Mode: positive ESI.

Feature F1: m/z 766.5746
184.073 999 C5H15NO4P+
185.077 79
377.305 155 C24H41O3+
390.277 42 C20H41NO4P+
Call: The ion is C44H81NO7P+. Class: Glycerophospholipids. (p = 0.95). Retention 8.0 min. CE 23.

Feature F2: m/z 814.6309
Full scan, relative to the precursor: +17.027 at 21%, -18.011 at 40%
184.073 999 C5H15NO4P+
185.077 42
814.629 258 C46H89NO8P+ (precursor)
Call: Fragments are those of a phosphatidylcholine. Mass fits PC 38:2, C46H88NO8P, as [M+H]+. Retention 8.0 min. CE 23.

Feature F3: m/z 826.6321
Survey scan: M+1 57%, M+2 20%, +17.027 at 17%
184.073 999 C5H15NO4P+
185.077 30
826.633 183 C47H89NO8P+ (precursor)
Call: Likely formula C47H88NO8P ([M+H]+, ion C47H89NO8P+). Class: Glycerophospholipids. (p = 0.99). Retention 8.1 min. CE 23.

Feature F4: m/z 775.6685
184.073 999 C5H15NO4P+
185.077 55
591.534 27
Call: Likely formula C44H91N2O6P ([M+H]+, ion C44H92N2O6P+). Class: Sphingolipids. (p = 0.97). Retention 8.3 min. CE 23.

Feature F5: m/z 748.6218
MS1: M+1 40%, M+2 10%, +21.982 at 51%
184.073 999 C5H15NO4P+
185.077 21
748.625 172 C42H87NO7P+ (precursor)
Call: [M+H]+ of PC O-34:0, C42H86NO7P. (p = 1.00). Retention 8.4 min. CE 23.

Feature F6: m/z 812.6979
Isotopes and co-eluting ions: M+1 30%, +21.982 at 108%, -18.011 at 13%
184.073 999
207.998 285
264.269 821 C18H34N+
278.285 146 C19H36N+
282.279 52 C18H36NO+
338.365 27
368.389 47 C24H50NO+
379.016 28
602.622 83 C41H80NO+
605.549 68 C39H73O4+
614.623 385 C42H80NO+ (loss of C6H14O7)
616.639 84 C42H82NO+ (loss of C6H12O7)
627.533 61
632.633 748 C42H82NO2+ (loss of C6H12O6)
632.698 45
725.496 70
753.601 66
794.687 490 C48H92NO7+ (loss of H2O)
Call: Head-group and chain ions give hexosylceramide: HexCer 18:1;O2/24:0, C48H93NO8, [M+H]+. Retention 8.7 min. CE 23.

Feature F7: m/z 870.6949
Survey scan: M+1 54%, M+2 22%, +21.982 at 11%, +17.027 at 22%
184.073 999 C5H15NO4P+
422.505 22
870.695 322 C50H97NO8P+ (precursor)
Call: Fragments are those of a phosphatidylcholine. Mass fits PC 42:2, C50H96NO8P, as [M+H]+. Retention 9.1 min. CE 23.

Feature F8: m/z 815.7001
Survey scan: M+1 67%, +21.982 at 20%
184.073 999 C5H15NO4P+
185.077 24
533.394 28
Call: Lipid: SM 42:1;O2 (C47H95N2O6P, [M+H]+). Retention 9.1 min. CE 23.

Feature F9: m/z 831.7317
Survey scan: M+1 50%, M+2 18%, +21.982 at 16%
184.073 999 C5H15NO4P+
202.089 30
221.085 23
239.095 34
281.053 26
299.063 55
355.070 201
415.037 34
429.087 22
503.106 47
690.645 90
831.738 151 C48H100N2O6P+ (precursor)
Call: sphingomyelin; SM 43:0;O2; C48H99N2O6P; [M+H]+. Retention 9.2 min. CE 23.

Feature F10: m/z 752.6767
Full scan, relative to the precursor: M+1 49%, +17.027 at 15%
116.903 280
146.907 235
184.073 326
209.118 352 C12H17O3+
253.749 360
271.724 228
347.967 234
416.991 256
467.410 692 C29H55O4+
481.425 354 C30H57O4+
507.441 789 C32H59O4+
535.473 999 C34H63O4+
731.760 261
Call: triacylglycerol; TG 43:1; C46H86O6; [M+NH4]+. Retention 10.7 min. CE 23.

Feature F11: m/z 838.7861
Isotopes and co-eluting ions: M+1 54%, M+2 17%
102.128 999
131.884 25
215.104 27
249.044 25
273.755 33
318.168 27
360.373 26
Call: The ion is C52H104NO6+. (p = 0.92). Retention 10.8 min. CE 23.

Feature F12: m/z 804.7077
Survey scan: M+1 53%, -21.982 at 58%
99.922 84
102.128 122
102.868 100
168.132 86
184.074 108 C9H12O4+•
202.089 153
217.860 89
232.944 84
361.138 104
505.424 171 C32H57O4+
519.440 999 C33H59O4+
533.456 740 C34H61O4+
547.471 249 C35H63O4+
561.487 748 C36H65O4+
589.517 150 C38H69O4+
626.844 91
Call: The ion is C50H94NO6+. Class: Glycerolipids. (p = 1.00). Retention 10.9 min. CE 23.

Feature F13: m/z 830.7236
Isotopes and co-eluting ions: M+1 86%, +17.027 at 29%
108.888 238
295.339 279
510.054 287
533.456 595 C34H61O4+
545.457 787 C35H61O4+
547.472 607 C35H63O4+
559.471 999 C36H63O4+
561.489 316 C36H65O4+
573.488 293 C37H65O4+
587.504 635 C38H67O4+
684.297 296
807.468 306
830.720 655 C52H96NO6+ (precursor)
Call: triacylglycerol; TG 49:4; C52H92O6; [M+NH4]+. Only the total of carbons and double bonds is known. Retention 11.1 min. CE 23.

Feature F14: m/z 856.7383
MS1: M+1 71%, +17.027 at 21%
224.871 131
275.238 176
325.272 162
545.457 147 C35H61O4+
547.473 999 C35H63O4+
559.470 207
561.485 331
571.472 298 C37H63O4+
585.488 465 C38H65O4+
856.740 454 C54H98NO6+ (precursor)
Call: Level 3: TG 51:5 | C54H94O6 | [M+NH4]+. Retention 11.4 min. CE 23.

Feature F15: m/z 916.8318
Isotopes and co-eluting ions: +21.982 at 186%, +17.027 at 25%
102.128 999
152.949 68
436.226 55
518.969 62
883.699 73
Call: The ion is C58H110NO6+. (p = 0.93). Retention 11.5 min. CE 23.

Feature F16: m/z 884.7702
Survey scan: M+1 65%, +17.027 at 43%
140.926 116
257.227 114 C19H29+
303.269 200 C21H35O+
311.259 119
325.274 202 C20H37O3+
442.303 106
547.471 583 C35H63O4+
561.489 224 C36H65O4+
573.488 337 C37H65O4+
575.500 575
585.488 316 C38H65O4+
587.502 496 C38H67O4+
599.502 999 C39H67O4+
601.519 348 C39H69O4+
613.516 752
627.533 222 C41H71O4+
641.551 155 C42H73O4+
884.764 479 C56H102NO6+ (precursor)
Call: [M+NH4]+ of TG 53:5, C56H98O6 (rule-based lipid annotation). Retention 11.7 min. CE 23.

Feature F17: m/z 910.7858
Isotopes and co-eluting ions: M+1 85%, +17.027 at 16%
95.086 193 C7H11+
169.887 180
457.746 167
520.789 159
575.502 400 C37H67O4+
587.502 255 C38H67O4+
589.519 561 C38H69O4+
599.502 263 C39H67O4+
601.520 984 C39H69O4+
611.503 234 C40H67O4+
613.518 258 C40H69O4+
625.518 644 C41H69O4+
627.535 191 C41H71O4+
630.746 190
714.630 162
803.092 202
898.861 181
910.785 999 C58H104NO6+ (precursor)
Call: Level 3: TG 55:6 | C58H100O6 | [M+NH4]+. Retention 11.9 min. CE 23.

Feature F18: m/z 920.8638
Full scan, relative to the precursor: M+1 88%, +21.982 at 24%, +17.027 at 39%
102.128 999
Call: The ion is C58H114NO6+. Class: Glycerolipids. (p = 0.94). Retention 12.0 min. CE 23.

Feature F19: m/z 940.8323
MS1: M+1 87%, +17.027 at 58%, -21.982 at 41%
261.020 63
303.269 117 C21H35O+
305.817 58
575.504 212 C37H67O4+
601.518 88 C39H69O4+
603.536 725
627.535 241 C41H71O4+
629.547 114
641.550 999 C42H73O4+
643.566 74 C42H75O4+
655.565 721 C43H75O4+
657.588 87
669.584 106
785.371 74
905.788 80
920.174 67
Call: Lipid: TG 57:5 (C60H106O6, [M+NH4]+). Retention 12.5 min. CE 23.

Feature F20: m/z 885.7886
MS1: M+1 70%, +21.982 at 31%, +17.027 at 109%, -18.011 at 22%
457.846 9
486.023 9
486.077 11
579.533 16
584.565 15
598.581 27
601.517 32 C37H70NaO4+
629.547 24 C39H74NaO4+
885.788 999 C55H106NaO6+ (precursor)
Call: Likely formula C55H106O6 ([M+Na]+, ion C55H106NaO6+). Class: Glycerolipids. (p = 0.91). Retention 13.0 min. CE 23.

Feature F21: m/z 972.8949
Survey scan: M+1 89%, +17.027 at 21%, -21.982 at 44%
161.964 268
171.008 210
258.148 217 C16H20NO2+
312.130 222
328.869 274
334.966 217
520.584 243
572.626 244
575.506 510
673.613 753 C44H81O4+
675.637 304
685.613 292 C45H81O4+
687.628 999 C45H83O4+
701.644 260 C46H85O4+
782.529 232
872.602 241
Call: The ion is C62H118NO6+. Class: Glycerolipids. (p = 1.00). Retention 13.4 min. CE 23.

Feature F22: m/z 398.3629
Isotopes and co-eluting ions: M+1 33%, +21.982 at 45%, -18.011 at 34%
70.885 231
71.986 232
90.977 329
127.111 236 C8H15O+
134.118 747 C6H16NO2+
165.212 212
174.121 228
207.216 216
328.301 251
380.352 768 C24H46NO2+ (loss of H2O)
398.363 999 C24H48NO3+ (precursor)
Call: The ion is C24H48NO3+. (p = 0.93). Retention 22.1 min. CE 23.

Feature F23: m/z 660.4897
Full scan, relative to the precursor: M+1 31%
71.085 253 C5H11+
74.876 185
76.106 216
85.101 242 C6H13+
89.060 999 C4H9O2+
128.926 230
133.086 585 C6H13O3+
177.112 483 C8H17O4+
229.217 293 C14H29O2+
273.242 252 C16H33O3+
312.337 231
643.460 508
660.492 360 C32H70NO12+ (precursor)
Call: Likely formula C32H66O12 ([M+NH4]+, ion C32H70NO12+). Class: Organooxygen compounds. (p = 0.93). Retention 26.6 min. CE 23.
Ranked candidates for C32H66O12 [M+NH4]+: CCCCCCCCCCOCCOCCOCCOCCOCCOCCOCCOCCOCCOCCOCCO: 0.44; not listed: 0.56

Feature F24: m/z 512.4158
56.085 210
89.060 396 C4H9O2+
133.086 783 C6H13O3+
177.112 239 C8H17O4+
179.172 228
202.066 405
327.201 999 C14H31O8+ (loss of C12H27N)
494.182 222
Call: Likely formula C26H54O8 ([M+NH4]+, ion C26H58NO8+). Class: Organooxygen compounds. (p = 0.91). Retention 26.7 min. CE 23.
Ranked candidates for C26H54O8 [M+NH4]+: Dodecylheptaglycol, CCCCCCCCCCCCOCCOCCOCCOCCOCCOCCOCCO: 0.28; CCCCCCCCCCC(C)OCCOCCOCCOCCOCCOCCOCCO (in silico): 0.05; not listed: 0.67

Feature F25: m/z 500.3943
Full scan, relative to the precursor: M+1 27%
184.874 14
190.210 14
236.150 66 C10H22NO5+
320.205 15
482.384 177 C28H52NO5+ (loss of H2O)
500.394 999 C28H54NO6+ (precursor)
Call: The ion is C28H54NO6+. (p = 0.93). Retention 26.8 min. CE 23.

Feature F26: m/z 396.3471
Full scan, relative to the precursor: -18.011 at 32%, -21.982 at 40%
56.017 175
110.875 172
116.107 335 C6H14NO+
134.117 999 C6H16NO2+
140.098 175
202.089 333
271.898 193
298.741 170
358.937 179
377.963 184
378.337 643 C24H44NO2+ (loss of H2O)
396.346 887 C24H46NO3+ (precursor)
Call: The ion is C24H46NO3+. (p = 0.95). Retention 27.0 min. CE 23.

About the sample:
Species: Homo sapiens
Acquired on: Thermo Orbitrap Exploris 240
This injection: time: 72 hours post infection; treatment: mock infection; material: cultured fibroblast cells; strain: HFF-hTERT fibroblasts; infection status: Uninfected; chromatography: Reversed phase; Phenomenex Kinetex C18 (100 x 2.1mm,2.6um)
Dataset: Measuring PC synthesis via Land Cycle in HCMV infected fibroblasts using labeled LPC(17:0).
